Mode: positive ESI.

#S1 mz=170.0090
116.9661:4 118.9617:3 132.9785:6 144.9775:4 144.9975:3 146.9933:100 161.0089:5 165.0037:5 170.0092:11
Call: Unassigned. Eluted at 56 s.

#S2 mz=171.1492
46.0651:30[C2H8N+] 55.0542:10[C4H7+] 57.0699:5[C4H9+] 69.0698:7[C5H9+] 72.0444:33[C3H6NO+ loss of C6H13N] 83.0855:19[C6H11+ loss of C3H8N2O] 88.9525:6 89.0709:55[C3H9N2O+ loss of C6H10] 93.0699:8[C7H9+ loss of C2H10N2O] 97.0647:5[C6H9O+ loss of C3H10N2] 107.0854:6[C8H11+ loss of CH8N2O] 111.0440:12 111.0804:22[C7H11O+ loss of C2H8N2] 125.0597:4 125.0960:11 153.0546:5 153.0910:7 171.1491:100[C9H19N2O+ (precursor)]
Call: C9H19N2O+; most likely C9H18N2O as [M+H]+. No structure assigned. (p = 0.96). Eluted at 73 s.
Chance of each structure for C9H18N2O [M+H]+: 3-Cyclohexyl-1,1-dimethylurea, CN(C)C(=O)NC1CCCCC1 (36%) | something else (64%)

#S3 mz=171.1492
46.0651:35[C2H8N+] 55.0542:9[C4H7+] 69.0699:10[C5H9+] 72.0444:33[C3H6NO+ loss of C6H13N] 83.0855:28[C6H11+ loss of C3H8N2O] 88.9526:8 89.0709:57[C3H9N2O+ loss of C6H10] 93.0698:8[C7H9+ loss of C2H10N2O] 97.0648:7[C6H9O+ loss of C3H10N2] 107.0855:9[C8H11+ loss of CH8N2O] 111.0440:13 111.0804:23[C7H11O+ loss of C2H8N2] 125.0597:7 125.0961:13 142.9818:8 153.0546:7 153.0909:8 171.1491:100[C9H19N2O+ (precursor)]
Call: C9H19N2O+; most likely C9H18N2O as [M+H]+. No structure assigned. (p = 0.95). Eluted at 112 s.
Chance of each structure for C9H18N2O [M+H]+: 3-Cyclohexyl-1,1-dimethylurea, CN(C)C(=O)NC1CCCCC1 (36%) | something else (64%)

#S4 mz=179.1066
43.0178:14[C2H3O+] 95.0855:20[C7H11+ loss of C4H4O2] 105.0698:11[C8H9+ loss of C3H6O2] 107.0855:10[C8H11+ loss of C3H4O2] 109.0648:10[C7H9O+ loss of C4H6O] 109.1011:12[C8H13+ loss of C3H2O2] 119.0855:18[C9H11+ loss of C2H4O2] 121.1011:15 123.0804:8 133.1012:25[C10H13+ loss of CH2O2] 137.0597:11[C8H9O2+ loss of C3H6] 137.0961:57 151.1117:8[C10H15O+ loss of CO] 155.9745:10 161.0596:8 161.0962:24[C11H13O+ loss of H2O] 161.1325:11 179.1067:100[C11H15O2+ (precursor)]
Call: C11H15O2+; most likely C11H14O2 as [M+H]+. No structure assigned. Likely class: Organooxygen compounds. (p = 0.80). Eluted at 110 s.
Chance of each structure for C11H14O2 [M+H]+: 3-acetyl-2,4,4-trimethylcyclohexa-2,5-dien-1-one, CC(=O)C1=C(C)C(=O)C=CC1(C)C (16%) | 2,6-dimethyl-6-(2-oxopropyl)cyclohexa-2,4-dien-1-one, CC(=O)CC1(C)C=CC=C(C)C1=O (10%) | 5-acetyl-4,6,6-trimethylcyclohexa-2,4-dien-1-one, CC(=O)C1=C(C)C=CC(=O)C1(C)C (7%) | something else (67%)

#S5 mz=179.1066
43.0178:16[C2H3O+] 93.0699:9[C7H9+ loss of C4H6O2] 95.0855:19[C7H11+ loss of C4H4O2] 105.0699:10[C8H9+ loss of C3H6O2] 109.1012:11[C8H13+ loss of C3H2O2] 119.0855:19[C9H11+ loss of C2H4O2] 121.0647:9[C8H9O+ loss of C3H6O] 121.1011:12 133.1011:25[C10H13+ loss of CH2O2] 137.0961:61 151.0753:10[C9H11O2+ loss of C2H4] 151.1118:11[C10H15O+ loss of CO] 155.9744:10 157.0178:17 161.0598:9 161.0961:25[C11H13O+ loss of H2O] 161.1325:9 179.1066:100[C11H15O2+ (precursor)]
Call: The ion is C11H15O2+. Likely class: Organooxygen compounds. (p = 1.00). Eluted at 63 s.

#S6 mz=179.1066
43.0179:18[C2H3O+] 81.0699:9[C6H9+ loss of C5H6O2] 95.0855:23[C7H11+ loss of C4H4O2] 105.0699:12[C8H9+ loss of C3H6O2] 109.0648:12[C7H9O+ loss of C4H6O] 109.1012:11[C8H13+ loss of C3H2O2] 119.0855:20[C9H11+ loss of C2H4O2] 121.1012:15 123.0805:10 133.1012:29[C10H13+ loss of CH2O2] 137.0597:10[C8H9O2+ loss of C3H6] 137.0961:60 151.0754:10[C9H11O2+ loss of C2H4] 151.1118:12[C10H15O+ loss of CO] 155.9745:11 161.0597:10 161.0961:27[C11H13O+ loss of H2O] 179.1067:100[C11H15O2+ (precursor)]
Call: C11H15O2+; most likely C11H14O2 as [M+H]+. No structure assigned. Likely class: Organooxygen compounds. (p = 0.80). Eluted at 81 s.
Chance of each structure for C11H14O2 [M+H]+: 3-acetyl-2,4,4-trimethylcyclohexa-2,5-dien-1-one, CC(=O)C1=C(C)C(=O)C=CC1(C)C (16%) | 2,6-dimethyl-6-(2-oxopropyl)cyclohexa-2,4-dien-1-one, CC(=O)CC1(C)C=CC=C(C)C1=O (10%) | 5-acetyl-4,6,6-trimethylcyclohexa-2,4-dien-1-one, CC(=O)C1=C(C)C=CC(=O)C1(C)C (7%) | something else (67%)

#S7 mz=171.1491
43.0178:6[C2H3O+] 46.0651:39[C2H8N+] 55.0542:8[C4H7+] 69.0699:9[C5H9+] 72.0444:36[C3H6NO+ loss of C6H13N] 83.0855:23[C6H11+ loss of C3H8N2O] 89.0709:62[C3H9N2O+ loss of C6H10] 93.0698:8[C7H9+ loss of C2H10N2O] 111.0440:12 111.0804:25[C7H11O+ loss of C2H8N2] 125.0596:7 125.0960:11 130.9819:6 143.0020:8 147.9930:8 153.0546:6 153.0910:8 171.1492:100[C9H19N2O+ (precursor)]
Call: C9H19N2O+; most likely C9H18N2O as [M+H]+. No structure assigned. (p = 0.95). Eluted at 67 s.
Chance of each structure for C9H18N2O [M+H]+: 3-Cyclohexyl-1,1-dimethylurea, CN(C)C(=O)NC1CCCCC1 (36%) | something else (64%)

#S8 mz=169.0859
43.0178:10[C2H3O+] 67.0542:3 79.0542:5[C6H7+ loss of C3H6O3] 81.0699:36[C6H9+ loss of C3H4O3] 95.0855:6[C7H11+ loss of C2H2O3] 99.0804:4 109.0647:100[C7H9O+ loss of C2H4O2] 109.1011:4 111.0440:16[C6H7O2+ loss of C3H6O] 116.9661:2 117.9661:3 123.0804:46 123.1168:6 127.0753:7[C7H11O2+ loss of C2H2O] 140.9821:5 141.0910:6[C8H13O2+ loss of CO] 151.0754:5[C9H11O2+ loss of H2O] 169.0859:26[C9H13O3+ (precursor)]
Call: C9H13O3+; most likely C9H12O3 as [M+H]+. No structure assigned. (p = 0.83). Eluted at 112 s.
Chance of each structure for C9H12O3 [M+H]+: 3-methyl-2-(3-oxobutyl)-2H-furan-5-one, CC(=O)CCC1OC(=O)C=C1C (27%) | 3,5-dimethyl-5-(2-oxopropyl)furan-2-one, CC(=O)CC1(C)C=C(C)C(=O)O1 (14%) | CC(=O)CCC1=C(C)COC1=O (in silico) (5%) | something else (54%)

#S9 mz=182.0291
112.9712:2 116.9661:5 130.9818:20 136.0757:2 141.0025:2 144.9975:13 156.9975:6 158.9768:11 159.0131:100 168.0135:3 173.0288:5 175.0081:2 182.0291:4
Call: Not annotated. Eluted at 63 s.

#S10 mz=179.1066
43.0179:18[C2H3O+] 93.0698:10[C7H9+ loss of C4H6O2] 95.0855:22[C7H11+ loss of C4H4O2] 105.0698:11[C8H9+ loss of C3H6O2] 109.1011:16[C8H13+ loss of C3H2O2] 119.0855:24[C9H11+ loss of C2H4O2] 121.0648:10[C8H9O+ loss of C3H6O] 121.1011:14 133.1012:29[C10H13+ loss of CH2O2] 137.0598:10[C8H9O2+ loss of C3H6] 137.0961:69 151.0755:10[C9H11O2+ loss of C2H4] 151.1117:14[C10H15O+ loss of CO] 155.9745:10 161.0596:10 161.0961:27[C11H13O+ loss of H2O] 161.1324:10 179.1067:100[C11H15O2+ (precursor)]
Call: C11H15O2+; most likely C11H14O2 as [M+H]+. No structure assigned. Likely class: Organooxygen compounds. (p = 0.80). Eluted at 76 s.
Chance of each structure for C11H14O2 [M+H]+: 3-acetyl-2,4,4-trimethylcyclohexa-2,5-dien-1-one, CC(=O)C1=C(C)C(=O)C=CC1(C)C (16%) | 2,6-dimethyl-6-(2-oxopropyl)cyclohexa-2,4-dien-1-one, CC(=O)CC1(C)C=CC=C(C)C1=O (10%) | 5-acetyl-4,6,6-trimethylcyclohexa-2,4-dien-1-one, CC(=O)C1=C(C)C=CC(=O)C1(C)C (7%) | something else (67%)

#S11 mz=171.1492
46.0651:32[C2H8N+] 55.0543:7[C4H7+] 69.0699:7[C5H9+] 72.0444:33[C3H6NO+ loss of C6H13N] 83.0855:21[C6H11+ loss of C3H8N2O] 88.9526:5 89.0709:55[C3H9N2O+ loss of C6H10] 93.0699:7[C7H9+ loss of C2H10N2O] 97.0648:5[C6H9O+ loss of C3H10N2] 107.0855:8[C8H11+ loss of CH8N2O] 111.0440:11 111.0804:21[C7H11O+ loss of C2H8N2] 116.9662:5 125.0596:4 125.0961:11 142.9819:7 153.0911:7 171.1492:100[C9H19N2O+ (precursor)]
Call: C9H19N2O+; most likely C9H18N2O as [M+H]+. No structure assigned. (p = 0.95). Eluted at 92 s.
Chance of each structure for C9H18N2O [M+H]+: 3-Cyclohexyl-1,1-dimethylurea, CN(C)C(=O)NC1CCCCC1 (36%) | something else (64%)

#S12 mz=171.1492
46.0651:31[C2H8N+] 55.0542:8[C4H7+] 69.0699:7[C5H9+] 72.0444:31[C3H6NO+ loss of C6H13N] 83.0855:20[C6H11+ loss of C3H8N2O] 88.9525:5 89.0709:56[C3H9N2O+ loss of C6H10] 93.0698:8[C7H9+ loss of C2H10N2O] 97.0647:6[C6H9O+ loss of C3H10N2] 111.0440:11 111.0804:22[C7H11O+ loss of C2H8N2] 116.9661:5 125.0596:5 125.0960:9 142.9818:7 153.0546:5 153.0910:5 171.1491:100[C9H19N2O+ (precursor)]
Call: C9H19N2O+; most likely C9H18N2O as [M+H]+. No structure assigned. (p = 0.95). Eluted at 106 s.
Chance of each structure for C9H18N2O [M+H]+: 3-Cyclohexyl-1,1-dimethylurea, CN(C)C(=O)NC1CCCCC1 (36%) | something else (64%)

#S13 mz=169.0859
43.0179:11[C2H3O+] 81.0699:34[C6H9+ loss of C3H4O3] 95.0855:7[C7H11+ loss of C2H2O3] 109.0647:100[C7H9O+ loss of C2H4O2] 109.1011:5 111.0440:15[C6H7O2+ loss of C3H6O] 123.0804:43 123.1168:5 127.0754:8[C7H11O2+ loss of C2H2O] 130.9818:4 131.9818:5 141.0910:6[C8H13O2+ loss of CO] 144.9975:10 145.9973:16 146.0008:4 146.9940:4 151.0754:6[C9H11O2+ loss of H2O] 169.0859:24[C9H13O3+ (precursor)]
Call: C9H13O3+; most likely C9H12O3 as [M+H]+. No structure assigned. (p = 0.81). Eluted at 71 s.
Chance of each structure for C9H12O3 [M+H]+: 3-methyl-2-(3-oxobutyl)-2H-furan-5-one, CC(=O)CCC1OC(=O)C=C1C (27%) | 3,5-dimethyl-5-(2-oxopropyl)furan-2-one, CC(=O)CC1(C)C=C(C)C(=O)O1 (14%) | CC(=O)CCC1=C(C)COC1=O (in silico) (5%) | something else (54%)

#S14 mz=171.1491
46.0651:31[C2H8N+] 55.0543:8[C4H7+] 69.0699:6[C5H9+] 72.0444:31[C3H6NO+ loss of C6H13N] 83.0855:19[C6H11+ loss of C3H8N2O] 88.9526:5 89.0709:54[C3H9N2O+ loss of C6H10] 93.0699:8[C7H9+ loss of C2H10N2O] 97.0648:6[C6H9O+ loss of C3H10N2] 107.0855:7[C8H11+ loss of CH8N2O] 111.0441:12 111.0804:22[C7H11O+ loss of C2H8N2] 125.0597:6 125.0961:10 142.9819:6 153.0547:6 153.0910:6 171.1492:100[C9H19N2O+ (precursor)]
Call: C9H19N2O+; most likely C9H18N2O as [M+H]+. No structure assigned. (p = 0.95). Eluted at 80 s.
Chance of each structure for C9H18N2O [M+H]+: 3-Cyclohexyl-1,1-dimethylurea, CN(C)C(=O)NC1CCCCC1 (36%) | something else (64%)

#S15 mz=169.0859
43.0178:11[C2H3O+] 81.0699:32[C6H9+ loss of C3H4O3] 95.0491:3 95.0855:6[C7H11+ loss of C2H2O3] 99.0804:4 109.0647:100[C7H9O+ loss of C2H4O2] 109.1011:4 111.0440:14[C6H7O2+ loss of C3H6O] 117.9661:3 123.0804:43 123.1168:6 127.0753:8[C7H11O2+ loss of C2H2O] 140.9820:4 141.0910:6[C8H13O2+ loss of CO] 145.9974:3 151.0754:6[C9H11O2+ loss of H2O] 151.1118:3 169.0858:23[C9H13O3+ (precursor)]
Call: C9H13O3+; most likely C9H12O3 as [M+H]+. No structure assigned. (p = 0.82). Eluted at 77 s.
Chance of each structure for C9H12O3 [M+H]+: 3-methyl-2-(3-oxobutyl)-2H-furan-5-one, CC(=O)CCC1OC(=O)C=C1C (27%) | 3,5-dimethyl-5-(2-oxopropyl)furan-2-one, CC(=O)CC1(C)C=C(C)C(=O)O1 (14%) | CC(=O)CCC1=C(C)COC1=O (in silico) (5%) | something else (54%)

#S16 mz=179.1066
43.0179:15[C2H3O+] 95.0855:19[C7H11+ loss of C4H4O2] 105.0698:13[C8H9+ loss of C3H6O2] 107.0855:13[C8H11+ loss of C3H4O2] 109.0648:10[C7H9O+ loss of C4H6O] 109.1012:14[C8H13+ loss of C3H2O2] 119.0855:22[C9H11+ loss of C2H4O2] 121.0647:11[C8H9O+ loss of C3H6O] 121.1012:17 133.1012:31[C10H13+ loss of CH2O2] 137.0597:11[C8H9O2+ loss of C3H6] 137.0961:64 151.0753:11[C9H11O2+ loss of C2H4] 151.1117:13[C10H15O+ loss of CO] 155.9744:11 161.0596:11 161.0961:31[C11H13O+ loss of H2O] 179.1067:100[C11H15O2+ (precursor)]
Call: C11H15O2+; most likely C11H14O2 as [M+H]+. No structure assigned. Likely class: Organooxygen compounds. (p = 0.80). Eluted at 93 s.
Chance of each structure for C11H14O2 [M+H]+: 3-acetyl-2,4,4-trimethylcyclohexa-2,5-dien-1-one, CC(=O)C1=C(C)C(=O)C=CC1(C)C (16%) | 2,6-dimethyl-6-(2-oxopropyl)cyclohexa-2,4-dien-1-one, CC(=O)CC1(C)C=CC=C(C)C1=O (10%) | 5-acetyl-4,6,6-trimethylcyclohexa-2,4-dien-1-one, CC(=O)C1=C(C)C=CC(=O)C1(C)C (7%) | something else (67%)

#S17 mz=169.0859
43.0178:9[C2H3O+] 67.0542:3 81.0699:37[C6H9+ loss of C3H4O3] 95.0491:4 95.0855:7[C7H11+ loss of C2H2O3] 99.0804:4[C6H11O+ loss of C3H2O2] 109.0647:100[C7H9O+ loss of C2H4O2] 109.1012:3 111.0440:14[C6H7O2+ loss of C3H6O] 116.9661:3 117.9661:5 123.0804:44 123.1168:6 127.0754:8[C7H11O2+ loss of C2H2O] 140.9821:4 141.0910:7[C8H13O2+ loss of CO] 151.0753:7[C9H11O2+ loss of H2O] 169.0859:23[C9H13O3+ (precursor)]
Call: C9H13O3+; most likely C9H12O3 as [M+H]+. No structure assigned. (p = 0.82). Eluted at 83 s.
Chance of each structure for C9H12O3 [M+H]+: 3-methyl-2-(3-oxobutyl)-2H-furan-5-one, CC(=O)CCC1OC(=O)C=C1C (27%) | 3,5-dimethyl-5-(2-oxopropyl)furan-2-one, CC(=O)CC1(C)C=C(C)C(=O)O1 (14%) | CC(=O)CCC1=C(C)COC1=O (in silico) (5%) | something else (54%)

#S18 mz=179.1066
43.0179:19[C2H3O+] 95.0855:18[C7H11+ loss of C4H4O2] 105.0698:13[C8H9+ loss of C3H6O2] 107.0855:10[C8H11+ loss of C3H4O2] 109.0648:11[C7H9O+ loss of C4H6O] 109.1012:11[C8H13+ loss of C3H2O2] 119.0855:18[C9H11+ loss of C2H4O2] 121.1012:17 133.0648:10[C9H9O+ loss of C2H6O] 133.1012:28[C10H13+ loss of CH2O2] 137.0598:13[C8H9O2+ loss of C3H6] 137.0961:60 151.0754:10[C9H11O2+ loss of C2H4] 151.1118:12[C10H15O+ loss of CO] 155.9747:13 161.0961:25[C11H13O+ loss of H2O] 161.1326:9 179.1067:100[C11H15O2+ (precursor)]
Call: C11H15O2+; most likely C11H14O2 as [M+H]+. No structure assigned. Likely class: Organooxygen compounds. (p = 0.79). Eluted at 105 s.
Chance of each structure for C11H14O2 [M+H]+: 3-acetyl-2,4,4-trimethylcyclohexa-2,5-dien-1-one, CC(=O)C1=C(C)C(=O)C=CC1(C)C (16%) | 2,6-dimethyl-6-(2-oxopropyl)cyclohexa-2,4-dien-1-one, CC(=O)CC1(C)C=CC=C(C)C1=O (10%) | 5-acetyl-4,6,6-trimethylcyclohexa-2,4-dien-1-one, CC(=O)C1=C(C)C=CC(=O)C1(C)C (7%) | something else (67%)

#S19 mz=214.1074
74.0237:15[C2H4NO2+] 80.0495:16[C5H6N+] 88.0393:5[C3H6NO2+] 95.0491:4 95.0855:12[C7H11+] 105.0447:5 112.0392:5[C5H6NO2+] 122.0964:45[C8H12N+ loss of C2H4O4] 123.0804:8 126.0549:15[C6H8NO2+ loss of C4H8O2] 141.0005:12 150.0913:15[C9H12NO+ loss of CH2O2 + H2O] 154.0863:12[C8H12NO2+ (piece *C1C(C(=C)C)CNC1C(=O)O)] 158.0270:7 168.1019:93[C9H14NO2+ loss of CH2O2] 196.0968:12[C10H14NO3+ loss of H2O] 202.0777:14 214.1074:100[C10H16NO4+ (precursor)]
Call: Level 2: kainic acid | C10H15NO4 | [M+H]+ | C=C(C)C1CNC(C(=O)O)C1CC(=O)O. Belongs to Organic acids and derivatives / Carboxylic acids and derivatives. Eluted at 111 s.

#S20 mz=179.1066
43.0178:19[C2H3O+] 95.0855:19[C7H11+ loss of C4H4O2] 105.0697:11[C8H9+ loss of C3H6O2] 107.0854:11[C8H11+ loss of C3H4O2] 109.1010:14[C8H13+ loss of C3H2O2] 119.0854:19[C9H11+ loss of C2H4O2] 121.1011:11 132.9787:12 133.1011:31[C10H13+ loss of CH2O2] 137.0596:12[C8H9O2+ loss of C3H6] 137.0960:64 151.0753:13[C9H11O2+ loss of C2H4] 151.1117:11[C10H15O+ loss of CO] 155.9744:14 155.9945:17 161.0960:29[C11H13O+ loss of H2O] 161.1324:11 179.1066:100[C11H15O2+ (precursor)]
Call: The ion is C11H15O2+. Likely class: Organooxygen compounds. (p = 1.00). Eluted at 69 s.

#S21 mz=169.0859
43.0178:9[C2H3O+] 79.0542:3 81.0699:35[C6H9+ loss of C3H4O3] 95.0491:3 95.0855:6[C7H11+ loss of C2H2O3] 109.0647:100[C7H9O+ loss of C2H4O2] 109.1011:4 111.0440:14[C6H7O2+ loss of C3H6O] 113.0597:3 117.9661:4 123.0804:45 123.1168:5 127.0753:8[C7H11O2+ loss of C2H2O] 140.9821:4 141.0910:5[C8H13O2+ loss of CO] 151.0753:7[C9H11O2+ loss of H2O] 151.1118:3 169.0859:26[C9H13O3+ (precursor)]
Call: C9H13O3+; most likely C9H12O3 as [M+H]+. No structure assigned. (p = 0.82). Eluted at 100 s.
Chance of each structure for C9H12O3 [M+H]+: 3-methyl-2-(3-oxobutyl)-2H-furan-5-one, CC(=O)CCC1OC(=O)C=C1C (27%) | 3,5-dimethyl-5-(2-oxopropyl)furan-2-one, CC(=O)CC1(C)C=C(C)C(=O)O1 (14%) | CC(=O)CCC1=C(C)COC1=O (in silico) (5%) | something else (54%)

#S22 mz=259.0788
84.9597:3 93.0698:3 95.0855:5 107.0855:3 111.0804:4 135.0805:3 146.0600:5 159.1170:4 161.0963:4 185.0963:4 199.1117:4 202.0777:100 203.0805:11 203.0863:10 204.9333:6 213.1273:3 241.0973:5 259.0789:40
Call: Unknown. Eluted at 63 s.

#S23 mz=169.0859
43.0179:10[C2H3O+] 79.0543:3 81.0699:34[C6H9+ loss of C3H4O3] 95.0492:3 95.0855:7[C7H11+ loss of C2H2O3] 99.0805:2 109.0648:100[C7H9O+ loss of C2H4O2] 109.1012:3 111.0441:14[C6H7O2+ loss of C3H6O] 116.9662:3 117.9661:3 123.0805:48 123.1168:5 127.0754:7[C7H11O2+ loss of C2H2O] 140.9822:4 141.0910:6[C8H13O2+ loss of CO] 151.0755:6[C9H11O2+ loss of H2O] 169.0860:24[C9H13O3+ (precursor)]
Call: C9H13O3+; most likely C9H12O3 as [M+H]+. No structure assigned. (p = 0.82). Eluted at 106 s.
Chance of each structure for C9H12O3 [M+H]+: 3-methyl-2-(3-oxobutyl)-2H-furan-5-one, CC(=O)CCC1OC(=O)C=C1C (27%) | 3,5-dimethyl-5-(2-oxopropyl)furan-2-one, CC(=O)CC1(C)C=C(C)C(=O)O1 (14%) | CC(=O)CCC1=C(C)COC1=O (in silico) (5%) | something else (54%)

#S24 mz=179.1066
43.0178:23[C2H3O+] 91.0542:12[C7H7+ loss of C4H8O2] 95.0855:17[C7H11+ loss of C4H4O2] 105.0698:16[C8H9+ loss of C3H6O2] 107.0855:10[C8H11+ loss of C3H4O2] 109.0648:14[C7H9O+ loss of C4H6O] 109.1011:14[C8H13+ loss of C3H2O2] 119.0854:19[C9H11+ loss of C2H4O2] 121.1011:13 123.0804:10 133.0647:10[C9H9O+ loss of C2H6O] 133.1012:29[C10H13+ loss of CH2O2] 137.0597:14[C8H9O2+ loss of C3H6] 137.0961:75 151.1117:12[C10H15O+ loss of CO] 155.9745:14 161.0961:35[C11H13O+ loss of H2O] 179.1066:100[C11H15O2+ (precursor)]
Call: C11H15O2+; most likely C11H14O2 as [M+H]+. No structure assigned. Likely class: Organooxygen compounds. (p = 0.80). Eluted at 99 s.
Chance of each structure for C11H14O2 [M+H]+: 3-acetyl-2,4,4-trimethylcyclohexa-2,5-dien-1-one, CC(=O)C1=C(C)C(=O)C=CC1(C)C (16%) | 2,6-dimethyl-6-(2-oxopropyl)cyclohexa-2,4-dien-1-one, CC(=O)CC1(C)C=CC=C(C)C1=O (10%) | 5-acetyl-4,6,6-trimethylcyclohexa-2,4-dien-1-one, CC(=O)C1=C(C)C=CC(=O)C1(C)C (7%) | something else (67%)

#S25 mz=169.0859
43.0179:9[C2H3O+] 67.0542:2 79.0543:4 81.0699:36[C6H9+ loss of C3H4O3] 95.0491:2 95.0855:6[C7H11+ loss of C2H2O3] 99.0804:5[C6H11O+ loss of C3H2O2] 109.0648:100[C7H9O+ loss of C2H4O2] 109.1012:5 111.0440:14[C6H7O2+ loss of C3H6O] 117.9660:4 123.0804:46 123.1168:6 127.0754:7[C7H11O2+ loss of C2H2O] 140.9821:5 141.0911:6[C8H13O2+ loss of CO] 151.0754:7[C9H11O2+ loss of H2O] 169.0859:24[C9H13O3+ (precursor)]
Call: C9H13O3+; most likely C9H12O3 as [M+H]+. No structure assigned. (p = 0.82). Eluted at 89 s.
Chance of each structure for C9H12O3 [M+H]+: 3-methyl-2-(3-oxobutyl)-2H-furan-5-one, CC(=O)CCC1OC(=O)C=C1C (27%) | 3,5-dimethyl-5-(2-oxopropyl)furan-2-one, CC(=O)CC1(C)C=C(C)C(=O)O1 (14%) | CC(=O)CCC1=C(C)COC1=O (in silico) (5%) | something else (54%)

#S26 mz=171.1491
43.0178:4[C2H3O+] 46.0651:30[C2H8N+] 55.0543:7[C4H7+] 69.0699:7[C5H9+] 72.0444:33[C3H6NO+ loss of C6H13N] 81.0699:4[C6H9+ loss of C3H10N2O] 83.0855:20[C6H11+ loss of C3H8N2O] 89.0709:54[C3H9N2O+ loss of C6H10] 93.0699:6[C7H9+ loss of C2H10N2O] 107.0855:5[C8H11+ loss of CH8N2O] 111.0440:11 111.0804:17[C7H11O+ loss of C2H8N2] 116.9661:5 125.0961:9 142.9819:7 153.0546:5 153.0910:6 171.1492:100[C9H19N2O+ (precursor)]
Call: C9H19N2O+; most likely C9H18N2O as [M+H]+. No structure assigned. (p = 0.95). Eluted at 100 s.
Chance of each structure for C9H18N2O [M+H]+: 3-Cyclohexyl-1,1-dimethylurea, CN(C)C(=O)NC1CCCCC1 (36%) | something else (64%)

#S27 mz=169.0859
43.0178:9[C2H3O+] 79.0542:3 81.0699:37[C6H9+ loss of C3H4O3] 95.0855:7[C7H11+ loss of C2H2O3] 99.0804:3 109.0647:100[C7H9O+ loss of C2H4O2] 109.1011:3 111.0440:12[C6H7O2+ loss of C3H6O] 116.9662:4 117.9660:4 123.0804:43 123.1168:5 127.0753:7[C7H11O2+ loss of C2H2O] 140.9821:4 141.0909:6[C8H13O2+ loss of CO] 145.9609:3 151.0754:6[C9H11O2+ loss of H2O] 169.0859:26[C9H13O3+ (precursor)]
Call: C9H13O3+; most likely C9H12O3 as [M+H]+. No structure assigned. (p = 0.82). Eluted at 94 s.
Chance of each structure for C9H12O3 [M+H]+: 3-methyl-2-(3-oxobutyl)-2H-furan-5-one, CC(=O)CCC1OC(=O)C=C1C (27%) | 3,5-dimethyl-5-(2-oxopropyl)furan-2-one, CC(=O)CC1(C)C=C(C)C(=O)O1 (14%) | CC(=O)CCC1=C(C)COC1=O (in silico) (5%) | something else (54%)

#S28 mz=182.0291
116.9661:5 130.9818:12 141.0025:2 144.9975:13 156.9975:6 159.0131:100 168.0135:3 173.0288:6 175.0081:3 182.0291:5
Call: Not annotated. Eluted at 57 s.

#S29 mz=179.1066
43.0178:17[C2H3O+] 81.0698:9[C6H9+ loss of C5H6O2] 95.0854:18[C7H11+ loss of C4H4O2] 105.0698:16[C8H9+ loss of C3H6O2] 107.0853:11[C8H11+ loss of C3H4O2] 109.0647:10[C7H9O+ loss of C4H6O] 109.1010:11[C8H13+ loss of C3H2O2] 119.0854:18[C9H11+ loss of C2H4O2] 121.1011:13 133.0646:9[C9H9O+ loss of C2H6O] 133.1010:23[C10H13+ loss of CH2O2] 137.0596:11[C8H9O2+ loss of C3H6] 137.0821:9 137.0960:66 151.0752:10[C9H11O2+ loss of C2H4] 151.1116:10[C10H15O+ loss of CO] 161.0960:33[C11H13O+ loss of H2O] 179.1066:100[C11H15O2+ (precursor)]
Call: C11H15O2+; most likely C11H14O2 as [M+H]+. No structure assigned. Likely class: Organooxygen compounds. (p = 0.80). Eluted at 87 s.
Chance of each structure for C11H14O2 [M+H]+: 3-acetyl-2,4,4-trimethylcyclohexa-2,5-dien-1-one, CC(=O)C1=C(C)C(=O)C=CC1(C)C (16%) | 2,6-dimethyl-6-(2-oxopropyl)cyclohexa-2,4-dien-1-one, CC(=O)CC1(C)C=CC=C(C)C1=O (10%) | 5-acetyl-4,6,6-trimethylcyclohexa-2,4-dien-1-one, CC(=O)C1=C(C)C=CC(=O)C1(C)C (7%) | something else (67%)

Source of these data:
MS platform: Orbitrap Exploris 120
Run type: blank
Method: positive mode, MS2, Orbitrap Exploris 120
Title: DOM Interlab LCMS Study - Lab 19
Keywords: Marine DOM, Algal Extract, Interlab LCMS Study
